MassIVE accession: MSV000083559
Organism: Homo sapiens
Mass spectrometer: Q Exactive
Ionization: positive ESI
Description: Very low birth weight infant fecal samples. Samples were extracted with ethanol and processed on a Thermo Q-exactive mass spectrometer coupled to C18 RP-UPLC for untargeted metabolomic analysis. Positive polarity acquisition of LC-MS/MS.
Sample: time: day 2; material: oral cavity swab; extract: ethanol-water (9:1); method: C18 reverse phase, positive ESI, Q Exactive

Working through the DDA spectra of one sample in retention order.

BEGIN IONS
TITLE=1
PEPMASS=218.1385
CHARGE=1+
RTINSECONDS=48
69.0702 82 C5H9+ (loss of C5H11NO4)
71.0494 26
81.0701 29
83.0493 24
85.0285 41 C4H5O2+ (loss of C6H15NO2)
86.0601 34
87.0442 94 C4H7O2+ (loss of C6H13NO2)
93.0700 28
95.0492 54 C6H7O+ (loss of C4H13NO3)
95.0855 24
97.0649 43 C6H9O+ (loss of C4H11NO3)
98.0965 143 C6H12N+ (loss of C4H8O4)
99.0438 36
104.0706 174 C4H10NO2+ (loss of C6H10O2)
109.0647 40 C7H9O+ (loss of C3H11NO3)
111.0805 78 C7H11O+ (loss of C3H9NO3)
115.0394 32
125.0597 20
127.0752 24
135.0804 23
139.0755 28
141.0547 23
144.1022 69 C7H14NO2+ (loss of C3H6O2)
153.0308 21
153.0913 27
155.0704 23
158.0819 27
165.0546 21
165.0913 31
171.0332 25
172.1333 999 C9H18NO2+ (loss of CH2O2)
173.1369 125
183.0656 25
189.0438 54
207.0546 26
218.1395 33 C10H20NO4+ (precursor)
END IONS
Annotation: The ion is C10H20NO4+. Class: Carboxylic acids and derivatives.

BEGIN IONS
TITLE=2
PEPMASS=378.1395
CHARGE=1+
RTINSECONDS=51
85.0285 120 C4H5O2+
95.0494 62 C6H7O+
97.0287 33
123.0441 140 C7H7O2+
127.0392 39
140.0468 478 C7H8O3+•
141.0500 52
145.0495 44 C6H9O4+
155.0703 681 C8H11O3+
156.0738 59
173.0811 26
180.0867 58 C6H14NO5+ (loss of C9H10O5)
181.0497 93 C9H9O4+ (loss of C6H15NO6)
199.0602 999 C9H11O5+ (loss of C6H13NO5)
200.0637 123
259.1148 28
END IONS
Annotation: [M+NH4]+ of C15H20O10: Glucosyringic acid, COc1cc(C(=O)O)cc(OC)c1OC1OC(CO)C(O)C(O)C1O, or an isomer much like it. Class: Tannins.
Possible structures for C15H20O10 [M+NH4]+ (probability): Glucosyringic acid, COc1cc(C(=O)O)cc(OC)c1OC1OC(CO)C(O)C(O)C1O (0.40); Benzoic acid + 1O, 2MeO, O-Hex, COc1cc(C(=O)OC2OC(CO)C(O)C(O)C2O)cc(OC)c1O (0.12); not listed (0.48)

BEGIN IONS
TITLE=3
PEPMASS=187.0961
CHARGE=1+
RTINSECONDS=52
67.0545 77 C5H7+ (loss of C4H8O4)
71.0494 82 C4H7O+ (loss of C5H8O3)
79.0544 93 C6H7+ (loss of C3H8O4)
81.0701 700 C6H9+ (loss of C3H6O4)
83.0492 83 C5H7O+ (loss of C4H8O3)
85.0648 127 C5H9O+ (loss of C4H6O3)
95.0856 326 C7H11+ (loss of C2H4O4)
97.0649 147 C6H9O+ (loss of C3H6O3)
99.0804 481 C6H11O+ (loss of C3H4O3)
105.0699 142 C8H9+ (loss of CH6O4)
107.0490 103 C7H7O+ (loss of C2H8O3)
107.0855 97 C8H11+ (loss of CH4O4)
109.0648 581 C7H9O+ (loss of C2H6O3)
111.0439 74 C6H7O2+ (loss of C3H8O2)
113.0599 89 C6H9O2+ (loss of C3H6O2)
113.0964 76 C7H13O+ (loss of C2H2O3)
118.0463 149
123.0805 461
125.0597 273 C7H9O2+ (loss of C2H6O2)
126.0632 284
126.0913 297
127.0391 150 C6H7O3+ (loss of C3H8O)
127.0753 361 C7H11O2+ (loss of C2H4O2)
135.0441 130 C8H7O2+ (loss of CH8O2)
141.0910 958 C8H13O2+ (loss of CH2O2)
142.0949 94
144.0256 224
146.0601 358
151.0754 292 C9H11O2+ (loss of 2 H2O)
153.0309 385
153.0546 266 C8H9O3+ (loss of CH6O)
155.0340 179
163.9405 76
169.0860 319 C9H13O3+ (loss of H2O)
171.0652 999 C8H11O4+ (loss of CH4)
187.0962 93 C9H15O4+ (precursor)
END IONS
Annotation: The ion is C9H15O4+.

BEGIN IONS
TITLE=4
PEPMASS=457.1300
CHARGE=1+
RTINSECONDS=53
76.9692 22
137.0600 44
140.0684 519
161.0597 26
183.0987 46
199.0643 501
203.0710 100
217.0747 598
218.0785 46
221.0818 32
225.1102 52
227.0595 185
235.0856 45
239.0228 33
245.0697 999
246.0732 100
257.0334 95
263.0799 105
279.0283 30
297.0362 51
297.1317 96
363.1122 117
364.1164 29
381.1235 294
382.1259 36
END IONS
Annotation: No confident match or formula.

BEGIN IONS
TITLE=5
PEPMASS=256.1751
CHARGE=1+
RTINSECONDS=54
89.0598 999 C4H9O2+ (loss of C6H17NO4)
90.0630 49
107.0703 25
133.0860 592
134.0892 49
140.0682 26
151.0965 48 C6H15O4+ (loss of C4H11NO2)
177.1122 82 C8H17O4+ (loss of C2H9NO2)
195.1228 35
239.1489 535 C10H23O6+ (loss of NH3)
240.1524 76
END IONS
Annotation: [M+NH4]+ of C10H22O6: pentaethylene glycol, OCCOCCOCCOCCOCCO. Class: Organooxygen compounds.
Possible structures for C10H22O6 [M+NH4]+ (probability): pentaethylene glycol, OCCOCCOCCOCCOCCO (0.91); not listed (0.09)
